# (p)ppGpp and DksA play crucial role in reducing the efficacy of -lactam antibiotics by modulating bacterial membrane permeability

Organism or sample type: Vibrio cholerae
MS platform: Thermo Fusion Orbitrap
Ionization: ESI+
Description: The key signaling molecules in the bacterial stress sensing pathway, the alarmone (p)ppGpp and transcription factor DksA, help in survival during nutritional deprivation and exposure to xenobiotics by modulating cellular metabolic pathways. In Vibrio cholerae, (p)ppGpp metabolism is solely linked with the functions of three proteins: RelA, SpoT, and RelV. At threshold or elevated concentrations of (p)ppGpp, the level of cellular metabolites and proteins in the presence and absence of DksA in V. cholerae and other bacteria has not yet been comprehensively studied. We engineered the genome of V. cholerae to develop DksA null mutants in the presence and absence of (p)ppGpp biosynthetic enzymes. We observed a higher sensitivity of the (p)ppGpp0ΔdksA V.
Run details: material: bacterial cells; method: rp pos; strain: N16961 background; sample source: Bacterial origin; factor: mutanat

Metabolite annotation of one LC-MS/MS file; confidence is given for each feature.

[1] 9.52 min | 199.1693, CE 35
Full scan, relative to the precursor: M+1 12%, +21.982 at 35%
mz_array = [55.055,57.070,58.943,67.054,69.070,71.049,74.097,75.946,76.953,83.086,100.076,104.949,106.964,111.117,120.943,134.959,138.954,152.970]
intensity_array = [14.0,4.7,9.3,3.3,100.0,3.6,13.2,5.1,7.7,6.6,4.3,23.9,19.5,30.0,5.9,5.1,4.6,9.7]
annotation = ["C4H7+ loss of C8H16O2","C4H9+ loss of C8H14O2","","","C5H9+ loss of C7H14O2","","","","","C6H11+ loss of C6H12O2","","","","C8H15+ loss of C4H8O2","","","",""]
Assignment: Composition C12H23O2+; not identified further.

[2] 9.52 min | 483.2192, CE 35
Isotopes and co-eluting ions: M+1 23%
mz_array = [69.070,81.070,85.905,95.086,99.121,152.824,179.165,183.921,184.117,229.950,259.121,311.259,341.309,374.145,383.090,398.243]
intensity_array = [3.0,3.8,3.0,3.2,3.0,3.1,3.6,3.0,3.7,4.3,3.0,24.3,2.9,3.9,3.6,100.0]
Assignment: No confident match or formula.

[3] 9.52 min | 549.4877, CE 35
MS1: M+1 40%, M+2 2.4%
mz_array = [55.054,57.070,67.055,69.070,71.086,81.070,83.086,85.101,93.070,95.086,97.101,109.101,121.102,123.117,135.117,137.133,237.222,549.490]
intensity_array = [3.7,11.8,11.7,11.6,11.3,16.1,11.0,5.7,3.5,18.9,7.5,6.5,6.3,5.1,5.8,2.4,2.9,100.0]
annotation = ["C4H7+","C4H9+","C5H7+","C5H9+","C5H11+","C6H9+","C6H11+","C6H13+","C7H9+","C7H11+","C7H13+","C8H13+","C9H13+","C9H15+","C10H15+","C10H17+","C16H29O+","precursor"]
Assignment: Composition C35H65O4+; not identified further.

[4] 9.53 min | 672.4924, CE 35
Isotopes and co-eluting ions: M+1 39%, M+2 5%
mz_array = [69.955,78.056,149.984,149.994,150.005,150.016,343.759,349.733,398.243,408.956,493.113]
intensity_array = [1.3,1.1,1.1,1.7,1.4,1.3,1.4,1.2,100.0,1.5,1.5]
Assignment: Unassigned.

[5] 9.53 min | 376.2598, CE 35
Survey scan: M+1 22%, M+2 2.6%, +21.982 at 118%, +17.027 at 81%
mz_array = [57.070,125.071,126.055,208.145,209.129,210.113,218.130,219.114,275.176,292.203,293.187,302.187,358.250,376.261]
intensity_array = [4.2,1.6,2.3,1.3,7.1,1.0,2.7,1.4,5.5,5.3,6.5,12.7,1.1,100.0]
annotation = ["C4H9+","C6H9N2O+","C6H8NO2+","C11H18N3O+ loss of C10H16O2","C11H17N2O2+ loss of C10H17NO","C11H16NO3+ loss of C10H18N2","C12H16N3O+ loss of C9H18O2","C12H15N2O2+ loss of C9H19NO","C16H23N2O2+ loss of C5H11NO","C16H26N3O2+ loss of C5H8O","C16H25N2O3+ loss of C5H9N","C17H24N3O2+ loss of C4H10O","C21H32N3O2+ loss of H2O","precursor"]
Assignment: Composition C21H34N3O3+; not identified further.

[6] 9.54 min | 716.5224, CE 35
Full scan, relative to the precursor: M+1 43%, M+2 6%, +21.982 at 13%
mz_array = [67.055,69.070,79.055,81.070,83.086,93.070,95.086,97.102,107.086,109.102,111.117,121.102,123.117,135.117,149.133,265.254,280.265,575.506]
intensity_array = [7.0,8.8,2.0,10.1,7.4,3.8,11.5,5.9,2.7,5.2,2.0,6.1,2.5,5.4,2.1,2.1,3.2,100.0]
annotation = ["C5H7+","C5H9+","","C6H9+","C6H11+","","C7H11+","C7H13+","","C8H13+","","C9H13+","","C10H15+","","","","C37H67O4+ loss of C2H8NO4P"]
Assignment: Fragments are those of a phosphatidylethanolamine. Mass fits PE 34:2, C39H74NO8P, as [M+H]+.

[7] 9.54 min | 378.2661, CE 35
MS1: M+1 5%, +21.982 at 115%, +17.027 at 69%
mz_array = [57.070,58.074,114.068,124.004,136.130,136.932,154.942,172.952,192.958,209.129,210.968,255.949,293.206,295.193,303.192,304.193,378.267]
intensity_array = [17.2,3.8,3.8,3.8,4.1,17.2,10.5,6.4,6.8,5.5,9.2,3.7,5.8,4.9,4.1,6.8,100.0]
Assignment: No annotation.

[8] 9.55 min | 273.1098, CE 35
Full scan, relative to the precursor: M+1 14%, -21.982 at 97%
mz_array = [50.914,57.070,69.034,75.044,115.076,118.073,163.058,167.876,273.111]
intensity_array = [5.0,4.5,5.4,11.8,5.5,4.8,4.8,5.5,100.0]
annotation = ["","C4H9+","C4H5O+","C3H7O2+ loss of C11H11NaO2","C6H11O2+ loss of C8H7NaO2","","","","precursor"]
Assignment: Likely formula C14H18O4 ([M+Na]+, ion C14H18NaO4+). This ion alone may not settle the call.

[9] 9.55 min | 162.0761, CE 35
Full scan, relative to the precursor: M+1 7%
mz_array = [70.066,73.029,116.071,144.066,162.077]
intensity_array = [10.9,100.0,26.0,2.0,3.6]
annotation = ["C4H8N+ loss of C2H4O4","C3H5O2+ loss of C3H7NO2","C5H10NO2+ loss of CH2O2","","precursor"]
Assignment: Composition C6H12NO4+; not identified further.

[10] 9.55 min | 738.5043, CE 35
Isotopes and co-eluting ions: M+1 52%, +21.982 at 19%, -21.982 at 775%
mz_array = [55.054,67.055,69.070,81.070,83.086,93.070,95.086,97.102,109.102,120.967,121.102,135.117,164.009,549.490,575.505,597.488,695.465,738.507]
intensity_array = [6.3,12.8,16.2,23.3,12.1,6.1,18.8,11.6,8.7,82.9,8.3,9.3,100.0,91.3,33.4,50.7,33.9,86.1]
annotation = ["C4H7+","C5H7+","C5H9+","C6H9+","C6H11+","C7H9+","C7H11+","C7H13+","C8H13+","","C9H13+","C10H15+","C2H8NNaO4P+","C35H65O4+ loss of C4H9NNaO4P","","C37H66NaO4+ loss of C2H8NO4P","C37H69NaO8P+ loss of C2H5N","precursor"]
Assignment: Likely formula C39H74NO8P ([M+Na]+, ion C39H74NNaO8P+). Class: Glycerophospholipids.

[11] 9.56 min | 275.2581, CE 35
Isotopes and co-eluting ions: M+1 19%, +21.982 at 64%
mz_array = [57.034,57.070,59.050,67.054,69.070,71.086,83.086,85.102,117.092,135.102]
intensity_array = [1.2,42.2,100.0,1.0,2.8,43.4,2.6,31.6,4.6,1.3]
annotation = ["","C4H9+","C3H7O+","","","C5H11+","","C6H13+ loss of C10H22O3","C6H13O2+ loss of C10H22O",""]
Assignment: Likely formula C16H34O3 ([M+H]+, ion C16H35O3+).
Candidates for C16H34O3 [M+H]+, with the chance of each: 1-(1-decoxypropan-2-yloxy)propan-2-ol, CCCCCCCCCCOCC(C)OCC(C)O: 11%; CC(C)CCCC(C)CCOCC(C)OCC(C)O (in silico): 8%; something else: 81%

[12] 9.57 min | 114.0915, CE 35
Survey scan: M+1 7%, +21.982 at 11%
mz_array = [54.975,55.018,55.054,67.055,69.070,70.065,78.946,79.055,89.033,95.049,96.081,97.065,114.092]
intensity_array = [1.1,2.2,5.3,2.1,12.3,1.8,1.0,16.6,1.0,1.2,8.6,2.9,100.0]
annotation = ["","C3H3O+ loss of C3H9N","C4H7+ loss of C2H5NO","C5H7+ loss of CH5NO","C5H9+ loss of CH3NO","C4H8N+ loss of C2H4O","","C6H7+ loss of H2O + NH3","","","C6H10N+ loss of H2O","C6H9O+ loss of NH3","precursor"]
Assignment: Composition C6H12NO+; not identified further.

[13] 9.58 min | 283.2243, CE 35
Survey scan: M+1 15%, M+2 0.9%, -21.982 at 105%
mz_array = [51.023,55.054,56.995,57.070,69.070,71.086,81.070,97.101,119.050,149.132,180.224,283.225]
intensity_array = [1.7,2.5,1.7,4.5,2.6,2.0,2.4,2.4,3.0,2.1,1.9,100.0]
annotation = ["C4H3+","C4H7+","H2NaO2+","C4H9+","C5H9+","C5H11+","C6H9+","C7H13+ loss of C8H19NaO3","","C11H17+ loss of C4H15NaO3","","precursor"]
Assignment: Likely formula C15H32O3 ([M+Na]+, ion C15H32NaO3+). This ion alone may not settle the call.

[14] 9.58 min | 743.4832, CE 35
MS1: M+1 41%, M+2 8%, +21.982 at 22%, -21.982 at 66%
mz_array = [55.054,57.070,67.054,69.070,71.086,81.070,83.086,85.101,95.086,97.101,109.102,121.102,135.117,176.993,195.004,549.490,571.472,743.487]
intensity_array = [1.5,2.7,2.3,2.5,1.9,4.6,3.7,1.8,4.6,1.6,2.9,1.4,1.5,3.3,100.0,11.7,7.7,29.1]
annotation = ["","","","","","C6H9+","","","C7H11+","","","","","","C3H9NaO6P+","","C35H64NaO4+ loss of C3H9O6P","precursor"]
Assignment: Likely formula C38H73O10P ([M+Na]+, ion C38H73NaO10P+). Class: Glycerophospholipids.

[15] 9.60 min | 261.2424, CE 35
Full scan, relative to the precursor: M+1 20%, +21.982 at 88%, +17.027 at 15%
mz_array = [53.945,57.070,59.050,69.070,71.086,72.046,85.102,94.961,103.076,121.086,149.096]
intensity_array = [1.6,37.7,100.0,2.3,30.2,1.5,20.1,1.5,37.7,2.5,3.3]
annotation = ["","C4H9+","C3H7O+","","C5H11+ loss of C10H22O3","","C6H13+ loss of C9H20O3","","C5H11O2+ loss of C10H22O","",""]
Assignment: Likely formula C15H32O3 ([M+H]+, ion C15H33O3+).
Candidates for C15H32O3 [M+H]+, with the chance of each: 1-[2-(2-methoxyethoxy)ethoxy]decane, CCCCCCCCCCOCCOCCOC: 45%; something else: 55%

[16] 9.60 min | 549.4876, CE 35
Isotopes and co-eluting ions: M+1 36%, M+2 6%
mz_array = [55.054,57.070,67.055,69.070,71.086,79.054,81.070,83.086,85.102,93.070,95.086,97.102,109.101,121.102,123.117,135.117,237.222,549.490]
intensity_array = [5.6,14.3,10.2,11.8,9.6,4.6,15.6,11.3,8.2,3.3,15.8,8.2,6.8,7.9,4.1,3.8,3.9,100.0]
annotation = ["C4H7+","C4H9+","C5H7+","C5H9+","C5H11+","C6H7+","C6H9+","C6H11+","C6H13+","C7H9+","C7H11+","C7H13+","C8H13+","C9H13+","C9H15+","C10H15+","C16H29O+","precursor"]
Assignment: Composition C35H65O4+; not identified further. Class: Glycerolipids.

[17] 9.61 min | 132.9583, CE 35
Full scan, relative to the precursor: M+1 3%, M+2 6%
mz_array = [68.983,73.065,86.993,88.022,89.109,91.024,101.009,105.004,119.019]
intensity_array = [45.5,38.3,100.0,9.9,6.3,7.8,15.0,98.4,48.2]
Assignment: Not annotated.

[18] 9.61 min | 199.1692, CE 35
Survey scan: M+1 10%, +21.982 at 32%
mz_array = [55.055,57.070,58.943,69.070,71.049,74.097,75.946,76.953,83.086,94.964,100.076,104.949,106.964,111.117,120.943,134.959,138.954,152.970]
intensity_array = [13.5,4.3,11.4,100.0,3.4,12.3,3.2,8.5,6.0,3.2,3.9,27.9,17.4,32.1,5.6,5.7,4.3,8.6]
annotation = ["C4H7+ loss of C8H16O2","C4H9+ loss of C8H14O2","","C5H9+ loss of C7H14O2","","","","","C6H11+ loss of C6H12O2","","","","","C8H15+ loss of C4H8O2","","","",""]
Assignment: Composition C12H23O2+; not identified further.

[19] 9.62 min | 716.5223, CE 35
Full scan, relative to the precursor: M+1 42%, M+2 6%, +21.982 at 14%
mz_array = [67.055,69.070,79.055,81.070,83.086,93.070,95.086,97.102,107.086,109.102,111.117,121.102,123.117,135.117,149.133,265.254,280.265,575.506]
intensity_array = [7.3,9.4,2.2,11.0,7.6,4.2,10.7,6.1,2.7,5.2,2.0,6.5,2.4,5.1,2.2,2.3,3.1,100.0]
annotation = ["C5H7+","C5H9+","","C6H9+","C6H11+","C7H9+","C7H11+","C7H13+","","C8H13+","","C9H13+","","C10H15+","","","","C37H67O4+ loss of C2H8NO4P"]
Assignment: Fragments are those of a phosphatidylethanolamine. Mass fits PE 34:2, C39H74NO8P, as [M+H]+.

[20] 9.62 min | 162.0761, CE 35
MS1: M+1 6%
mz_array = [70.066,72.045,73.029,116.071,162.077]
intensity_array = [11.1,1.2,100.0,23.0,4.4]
annotation = ["C4H8N+ loss of C2H4O4","","C3H5O2+ loss of C3H7NO2","C5H10NO2+ loss of CH2O2","precursor"]
Assignment: Composition C6H12NO4+; not identified further.
